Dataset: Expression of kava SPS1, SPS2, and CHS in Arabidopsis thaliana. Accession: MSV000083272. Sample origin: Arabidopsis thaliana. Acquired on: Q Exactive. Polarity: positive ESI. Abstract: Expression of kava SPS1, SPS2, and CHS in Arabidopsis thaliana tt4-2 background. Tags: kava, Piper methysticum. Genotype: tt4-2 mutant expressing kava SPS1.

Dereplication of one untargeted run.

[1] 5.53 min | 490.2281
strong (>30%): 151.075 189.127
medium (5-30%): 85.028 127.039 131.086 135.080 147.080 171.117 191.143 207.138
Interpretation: Ion C22H36NO11+, likely [M+NH4]+ of C22H32O11; structure open.
Annotated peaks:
207.138 C13H19O2+
191.143 C13H19O+
189.127 C13H17O+
171.117 C13H15+
151.075 C9H11O2+
147.080 C10H11O+
135.080 C9H11O+
131.086 C10H11+
127.039 C6H7O3+
85.028 C4H5O2+

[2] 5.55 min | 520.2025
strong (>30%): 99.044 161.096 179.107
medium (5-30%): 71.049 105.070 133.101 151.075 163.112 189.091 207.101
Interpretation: Tentative composition C22H34NO13+.
Annotated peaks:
207.101 C12H15O3+
189.091 C12H13O2+
179.107 C11H15O2+
163.112 C11H15O+
161.096 C11H13O+
151.075 C9H11O2+
133.101 C10H13+
105.070 C8H9+
99.044 C5H7O2+
71.049 C4H7O+

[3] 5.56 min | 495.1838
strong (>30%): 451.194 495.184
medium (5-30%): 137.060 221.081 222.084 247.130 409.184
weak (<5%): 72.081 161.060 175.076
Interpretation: Ion C22H32NaO11+, likely [M+Na]+ of C22H32O11; structure open.
Annotated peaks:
495.184 precursor
451.194 C21H32NaO9+ (CO2 lost)
409.184 C19H30NaO8+ (C3H2O3 lost)
247.130 C13H20NaO3+
221.081 C12H13O4+
137.060 C8H9O2+

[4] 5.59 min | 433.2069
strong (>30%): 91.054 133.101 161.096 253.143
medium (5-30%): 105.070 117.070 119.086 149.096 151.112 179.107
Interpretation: Ion C20H33O10+, likely [M+H]+ of C20H32O10; structure open.
Annotated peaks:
253.143 C14H21O4+
179.107 C11H15O2+
161.096 C11H13O+
151.112 C10H15O+
149.096 C10H13O+
133.101 C10H13+
119.086 C9H11+
117.070 C9H9+
105.070 C8H9+
91.054 C7H7+

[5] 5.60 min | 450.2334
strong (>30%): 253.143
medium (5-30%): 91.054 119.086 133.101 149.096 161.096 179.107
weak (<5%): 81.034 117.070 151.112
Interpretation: Ion C20H36NO10+, likely [M+NH4]+ of C20H32O10; structure open.
Annotated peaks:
253.143 C14H21O4+
179.107 C11H15O2+
161.096 C11H13O+
151.112 C10H15O+
149.096 C10H13O+
133.101 C10H13+
119.086 C9H11+
91.054 C7H7+

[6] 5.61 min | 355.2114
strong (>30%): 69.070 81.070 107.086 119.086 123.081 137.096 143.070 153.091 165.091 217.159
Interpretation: The ion is C19H31O6+.
Annotated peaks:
217.159 C15H21O+
165.091 C10H13O2+
153.091 C9H13O2+
143.070 C7H11O3+
137.096 C9H13O+
123.081 C8H11O+
119.086 C9H11+
107.086 C8H11+
81.070 C6H9+
69.070 C5H9+

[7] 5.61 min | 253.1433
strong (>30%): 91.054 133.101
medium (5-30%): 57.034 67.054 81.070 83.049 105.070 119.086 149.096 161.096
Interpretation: The ion is C14H21O4+.
Annotated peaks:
161.096 C11H13O+ (C3H8O3 lost)
149.096 C10H13O+
133.101 C10H13+
119.086 C9H11+
105.070 C8H9+
91.054 C7H7+
83.049 C5H7O+
81.070 C6H9+
67.054 C5H7+
57.034 C3H5O+

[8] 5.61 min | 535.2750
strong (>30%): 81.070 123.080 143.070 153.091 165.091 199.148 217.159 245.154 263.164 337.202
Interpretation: The ion is C25H43O12+.
Annotated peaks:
337.202 C19H29O5+
263.164 C16H23O3+
245.154 C16H21O2+
217.159 C15H21O+
199.148 C15H19+
165.091 C10H13O2+
153.091 C9H13O2+
143.070 C7H11O3+
123.080 C8H11O+
81.070 C6H9+

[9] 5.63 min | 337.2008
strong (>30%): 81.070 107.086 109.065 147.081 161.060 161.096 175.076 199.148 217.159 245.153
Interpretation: The ion is C19H29O5+.
Annotated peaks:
245.153 C16H21O2+ (C3H8O3 lost)
217.159 C15H21O+
199.148 C15H19+
175.076 C11H11O2+
161.096 C11H13O+
161.060 C10H9O2+
147.081 C10H11O+
109.065 C7H9O+
107.086 C8H11+
81.070 C6H9+

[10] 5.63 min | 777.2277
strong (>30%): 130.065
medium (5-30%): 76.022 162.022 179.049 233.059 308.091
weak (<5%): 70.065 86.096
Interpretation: Not annotated.

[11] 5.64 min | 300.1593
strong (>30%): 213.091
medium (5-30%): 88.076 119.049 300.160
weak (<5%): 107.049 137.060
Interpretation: Ion C18H22NO3+, likely [M+H]+ of C18H21NO3; structure open.
Annotated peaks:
300.160 precursor
213.091 C14H13O2+ (C4H9NO lost)
119.049 C8H7O+
88.076 C4H10NO+

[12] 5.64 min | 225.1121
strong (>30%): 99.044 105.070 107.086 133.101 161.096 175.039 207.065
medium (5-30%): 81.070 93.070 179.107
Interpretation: The ion is C12H17O4+.
Annotated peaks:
179.107 C11H15O2+ (CH2O2 lost)
161.096 C11H13O+ (CH2O2 + H2O lost)
133.101 C10H13+ (C2H4O4 lost)
107.086 C8H11+
105.070 C8H9+
99.044 C5H7O2+
93.070 C7H9+
81.070 C6H9+

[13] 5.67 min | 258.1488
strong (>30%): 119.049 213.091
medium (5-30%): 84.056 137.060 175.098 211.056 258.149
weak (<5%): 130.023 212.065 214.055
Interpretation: The ion is C16H20NO2+. Class: Benzene and substituted derivatives.
Annotated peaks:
258.149 precursor
213.091 C14H13O2+ (C2H7N lost)
137.060 C8H9O2+
119.049 C8H7O+

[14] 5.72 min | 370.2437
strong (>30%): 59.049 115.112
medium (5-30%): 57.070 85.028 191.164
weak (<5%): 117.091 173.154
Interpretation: Ion C16H36NO8+, likely [M+NH4]+ of C16H32O8; structure open. Class: Organooxygen compounds.
Ranked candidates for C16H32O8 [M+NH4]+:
CCCCOCC(C)OCC(C)OC1OC(CO)C(O)C(O)C1O (in silico) 0.17
not listed 0.83
Annotated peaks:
191.164 C10H23O3+
115.112 C7H15O+
85.028 C4H5O2+
59.049 C3H7O+
57.070 C4H9+

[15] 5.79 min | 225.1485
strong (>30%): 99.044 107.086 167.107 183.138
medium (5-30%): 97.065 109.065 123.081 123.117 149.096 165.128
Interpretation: The ion is C13H21O3+.
Annotated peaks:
183.138 C11H19O2+ (C2H2O lost)
167.107 C10H15O2+ (C3H6O lost)
165.128 C11H17O+ (C2H4O2 lost)
149.096 C10H13O+ (C3H8O2 lost)
123.117 C9H15+
123.081 C8H11O+
109.065 C7H9O+
107.086 C8H11+
99.044 C5H7O2+
97.065 C6H9O+

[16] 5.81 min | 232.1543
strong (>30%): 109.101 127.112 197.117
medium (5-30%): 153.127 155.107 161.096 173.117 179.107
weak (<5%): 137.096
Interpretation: The ion is C11H22NO4+.
Annotated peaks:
197.117 C11H17O3+ (H2O + NH3 lost)
179.107 C11H15O2+ (2 H2O + NH3 lost)
173.117 C9H17O3+ (C2H5NO lost)
161.096 C11H13O+ (H9NO3 lost)
155.107 C9H15O2+ (C2H7NO2 lost)
153.127 C10H17O+ (CH5NO3 lost)
127.112 C8H15O+
109.101 C8H13+

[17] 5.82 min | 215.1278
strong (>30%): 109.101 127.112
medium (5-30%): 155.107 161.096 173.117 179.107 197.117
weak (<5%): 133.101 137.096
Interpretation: Ion C11H19O4+, likely [M+H]+ of C11H18O4; structure open.
Annotated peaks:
197.117 C11H17O3+ (H2O lost)
179.107 C11H15O2+ (2 H2O lost)
173.117 C9H17O3+ (C2H2O lost)
161.096 C11H13O+ (3 H2O lost)
155.107 C9H15O2+ (C2H4O2 lost)
137.096 C9H13O+ (C2H6O3 lost)
127.112 C8H15O+ (C3H4O3 lost)
109.101 C8H13+

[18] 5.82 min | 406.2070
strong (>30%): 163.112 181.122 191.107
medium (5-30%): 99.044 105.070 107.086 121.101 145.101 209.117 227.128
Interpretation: Ion C18H32NO9+, likely [M+NH4]+ of C18H28O9; structure open.
Ranked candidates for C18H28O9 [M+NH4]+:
12:4+3O fatty acyl hexoside, O=C(O)CC1CCC(=O)C1CC=CCCOC1OC(CO)C(O)C(O)C1O 0.06
CC=CC(CC1C(=O)CCC1CC(=O)O)OC1OC(CO)C(O)C(O)C1O 0.05
not listed 0.89
Annotated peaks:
227.128 C12H19O4+
209.117 C12H17O3+
191.107 C12H15O2+
181.122 C11H17O2+
163.112 C11H15O+
145.101 C11H13+
121.101 C9H13+
107.086 C8H11+
105.070 C8H9+
99.044 C5H7O2+

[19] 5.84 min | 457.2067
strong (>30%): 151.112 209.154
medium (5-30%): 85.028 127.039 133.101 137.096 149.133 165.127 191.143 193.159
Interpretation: The ion is C22H33O10+. Class: Fatty Acyls.
Annotated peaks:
209.154 C13H21O2+
193.159 C13H21O+
191.143 C13H19O+
165.127 C11H17O+
151.112 C10H15O+
149.133 C11H17+
137.096 C9H13O+
133.101 C10H13+
127.039 C6H7O3+
85.028 C4H5O2+

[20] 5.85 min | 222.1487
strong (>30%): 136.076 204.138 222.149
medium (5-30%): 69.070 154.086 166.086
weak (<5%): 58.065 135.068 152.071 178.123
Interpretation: The ion is C13H20NO2+.
Annotated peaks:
222.149 precursor
204.138 C13H18NO+ (H2O lost)
166.086 C9H12NO2+ (C4H8 lost)
154.086 C8H12NO2+ (C5H8 lost)
136.076 C8H10NO+ (C5H10O lost)
69.070 C5H9+

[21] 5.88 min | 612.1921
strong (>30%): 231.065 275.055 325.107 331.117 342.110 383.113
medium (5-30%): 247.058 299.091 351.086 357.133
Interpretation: Ion C27H34NO15+, likely [M+NH4]+ of C27H30O15; structure open.
Annotated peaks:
383.113 C21H19O7+
357.133 C20H21O6+
342.110 C19H18O6+•
331.117 C18H19O6+
325.107 C19H17O5+
299.091 C17H15O5+
275.055 C14H11O6+
231.065 C13H11O4+

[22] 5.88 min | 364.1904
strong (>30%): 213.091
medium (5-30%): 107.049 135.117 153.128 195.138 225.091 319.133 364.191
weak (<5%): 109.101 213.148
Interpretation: The ion is C23H26NO3+. Class: Benzene and substituted derivatives.
Annotated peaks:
364.191 precursor
319.133 C21H19O3+ (C2H7N lost)
225.091 C15H13O2+
213.091 C14H13O2+
195.138 C12H19O2+
153.128 C10H17O+
135.117 C10H15+
107.049 C7H7O+

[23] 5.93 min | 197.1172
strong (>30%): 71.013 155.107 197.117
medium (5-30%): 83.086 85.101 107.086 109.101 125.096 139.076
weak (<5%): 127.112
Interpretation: The ion is C11H17O3+.
Annotated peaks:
197.117 precursor
155.107 C9H15O2+ (C2H2O lost)
139.076 C8H11O2+ (C3H6O lost)
127.112 C8H15O+ (C3H2O2 lost)
125.096 C8H13O+ (C3H4O2 lost)
109.101 C8H13+ (C3H4O3 lost)
107.086 C8H11+ (C3H6O3 lost)
85.101 C6H13+
83.086 C6H11+
71.013 C3H3O2+

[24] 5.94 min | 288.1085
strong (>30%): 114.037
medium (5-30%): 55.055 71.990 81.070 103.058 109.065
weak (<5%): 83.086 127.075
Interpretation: Tentative composition C13H22NO2S2+.
Annotated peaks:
114.037 C5H8NS+
109.065 C7H9O+
103.058 C5H11S+
81.070 C6H9+
71.990 C2H2NS+
55.055 C4H7+

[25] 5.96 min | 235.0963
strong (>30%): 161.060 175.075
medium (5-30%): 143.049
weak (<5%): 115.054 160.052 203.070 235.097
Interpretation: The ion is C13H15O4+.
Annotated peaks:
235.097 precursor
175.075 C11H11O2+ (C2H4O2 lost)
161.060 C10H9O2+ (C3H6O2 lost)
143.049 C10H7O+ (C3H8O3 lost)

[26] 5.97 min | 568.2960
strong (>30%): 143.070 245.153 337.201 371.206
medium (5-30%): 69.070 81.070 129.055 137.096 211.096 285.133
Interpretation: Ion C25H46NO13+, likely [M+NH4]+ of C25H42O13; structure open.
Annotated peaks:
371.206 C19H31O7+
285.133 C14H21O6+
245.153 C16H21O2+
211.096 C11H15O4+
143.070 C7H11O3+
137.096 C9H13O+
129.055 C6H9O3+
81.070 C6H9+
69.070 C5H9+

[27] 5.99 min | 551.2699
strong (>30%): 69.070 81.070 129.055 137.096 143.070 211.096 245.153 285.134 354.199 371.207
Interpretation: Tentative composition C25H43O13+.
Annotated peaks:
371.207 C19H31O7+
285.134 C14H21O6+
245.153 C16H21O2+
211.096 C11H15O4+
143.070 C7H11O3+
137.096 C9H13O+
129.055 C6H9O3+
81.070 C6H9+
69.070 C5H9+

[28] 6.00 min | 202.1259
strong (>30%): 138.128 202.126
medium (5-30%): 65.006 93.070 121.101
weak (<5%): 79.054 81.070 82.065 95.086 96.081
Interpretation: C10H19NOS, seen as [M+H]+. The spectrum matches 9-methanesulfinylnonanenitrile, CS(=O)CCCCCCCCC#N (MSI level 2). Belongs to Organosulfur compounds > Sulfoxides.
Annotated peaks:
202.126 precursor
138.128 C9H16N+ (piece *CCCCCCCCC#N)
121.101 C9H13+ (CH7NOS lost)
96.081 C6H10N+ (piece *CCCCCC#N)
95.086 C7H11+
93.070 C7H9+
82.065 C5H8N+ (piece *CCCCC#N)
81.070 C6H9+
79.054 C6H7+

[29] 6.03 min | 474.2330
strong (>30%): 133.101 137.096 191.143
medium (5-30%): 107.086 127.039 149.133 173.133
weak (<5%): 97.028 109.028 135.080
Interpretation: Ion C22H36NO10+, likely [M+NH4]+ of C22H32O10; structure open. Class: Fatty Acyls.
Ranked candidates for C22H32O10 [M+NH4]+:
CC1=CC(=O)CC(C)(C)C1C=CC(C)OC1OC(COC(=O)CC(=O)O)C(O)C(O)C1O (in silico) 0.18
not listed 0.82
Annotated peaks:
191.143 C13H19O+
173.133 C13H17+
149.133 C11H17+
137.096 C9H13O+
133.101 C10H13+
127.039 C6H7O3+
107.086 C8H11+
97.028 C5H5O2+

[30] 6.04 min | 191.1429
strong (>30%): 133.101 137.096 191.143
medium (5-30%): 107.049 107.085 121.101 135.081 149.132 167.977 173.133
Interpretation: The ion is C13H19O+. Possibly formed in the source. Possibly an in-source product of 29.
Annotated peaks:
191.143 precursor
173.133 C13H17+ (H2O lost)
149.132 C11H17+ (C2H2O lost)
137.096 C9H13O+ (C4H6 lost)
135.081 C9H11O+ (C4H8 lost)
133.101 C10H13+ (C3H6O lost)
121.101 C9H13+ (C4H6O lost)
107.085 C8H11+ (C5H8O lost)
107.049 C7H7O+ (C6H12 lost)

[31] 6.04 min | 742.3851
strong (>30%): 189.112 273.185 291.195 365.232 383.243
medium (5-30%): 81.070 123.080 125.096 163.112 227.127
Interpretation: Ion C33H60NO17+, likely [M+NH4]+ of C33H56O17; structure open.
Annotated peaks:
383.243 C21H35O6+
365.232 C21H33O5+
291.195 C18H27O3+
273.185 C18H25O2+
227.127 C12H19O4+
189.112 C9H17O4+
163.112 C11H15O+
125.096 C8H13O+
123.080 C8H11O+
81.070 C6H9+

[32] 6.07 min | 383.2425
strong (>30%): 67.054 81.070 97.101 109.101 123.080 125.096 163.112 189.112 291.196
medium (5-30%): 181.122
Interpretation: The ion is C21H35O6+.
Annotated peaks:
291.196 C18H27O3+ (C3H8O3 lost)
189.112 C9H17O4+
181.122 C11H17O2+
163.112 C11H15O+
125.096 C8H13O+
123.080 C8H11O+
109.101 C8H13+
97.101 C7H13+
81.070 C6H9+
67.054 C5H7+

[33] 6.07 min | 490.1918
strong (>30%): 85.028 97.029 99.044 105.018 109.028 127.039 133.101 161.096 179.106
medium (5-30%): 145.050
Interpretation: Ion C21H32NO12+, likely [M+NH4]+ of C21H28O12; structure open.
Annotated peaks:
179.106 C11H15O2+
161.096 C11H13O+
145.050 C6H9O4+
133.101 C10H13+
127.039 C6H7O3+
109.028 C6H5O2+
105.018 C3H5O4+
99.044 C5H7O2+
97.029 C5H5O2+
85.028 C4H5O2+

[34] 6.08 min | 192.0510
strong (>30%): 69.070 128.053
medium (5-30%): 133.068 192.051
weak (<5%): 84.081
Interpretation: The ion is C7H14NOS2+. Class: Sulfoxides.
Annotated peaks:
192.051 precursor
133.068 C6H13OS+ (CHNS lost)
128.053 C6H10NS+ (CH4OS lost)
69.070 C5H9+

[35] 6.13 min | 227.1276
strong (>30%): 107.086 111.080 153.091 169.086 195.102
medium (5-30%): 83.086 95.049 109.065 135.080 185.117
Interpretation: Ion C12H19O4+, likely [M+H]+ of C12H18O4; structure open. Class: Keto acids and derivatives.
Annotated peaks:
195.102 C11H15O3+ (CH4O lost)
185.117 C10H17O3+ (C2H2O lost)
169.086 C9H13O3+ (C3H6O lost)
153.091 C9H13O2+ (C3H6O2 lost)
135.080 C9H11O+ (C3H8O3 lost)
111.080 C7H11O+
109.065 C7H9O+
107.086 C8H11+
95.049 C6H7O+
83.086 C6H11+

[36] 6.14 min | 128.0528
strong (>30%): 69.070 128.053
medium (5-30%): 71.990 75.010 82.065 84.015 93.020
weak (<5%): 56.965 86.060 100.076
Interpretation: The ion is C6H10NS+. Class: Isothiocyanates. Possibly formed in the source.
Annotated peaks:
128.053 precursor
82.065 C5H8N+ (CH2S lost)
71.990 C2H2NS+ (C4H8 lost)
69.070 C5H9+ (CHNS lost)

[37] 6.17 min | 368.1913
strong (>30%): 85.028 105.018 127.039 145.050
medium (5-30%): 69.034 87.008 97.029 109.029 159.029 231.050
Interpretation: Ion C15H30NO9+, likely [M+NH4]+ of C15H26O9; structure open. Class: Fatty Acyls.
Ranked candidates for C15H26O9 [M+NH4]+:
CCCCCCOC1OC(COC(=O)CC(=O)O)C(O)C(O)C1O (in silico) 0.18
not listed 0.82
Annotated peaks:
159.029 C6H7O5+
145.050 C6H9O4+
127.039 C6H7O3+
109.029 C6H5O2+
105.018 C3H5O4+
97.029 C5H5O2+
87.008 C3H3O3+
85.028 C4H5O2+
69.034 C4H5O+

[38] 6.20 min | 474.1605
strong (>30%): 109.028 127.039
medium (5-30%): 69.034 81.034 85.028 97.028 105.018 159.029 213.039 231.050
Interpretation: Ion C20H28NO12+, likely [M+NH4]+ of C20H24O12; structure open.
Annotated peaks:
231.050 C9H11O7+
213.039 C9H9O6+
159.029 C6H7O5+
127.039 C6H7O3+
109.028 C6H5O2+
105.018 C3H5O4+
97.028 C5H5O2+
85.028 C4H5O2+
81.034 C5H5O+
69.034 C4H5O+
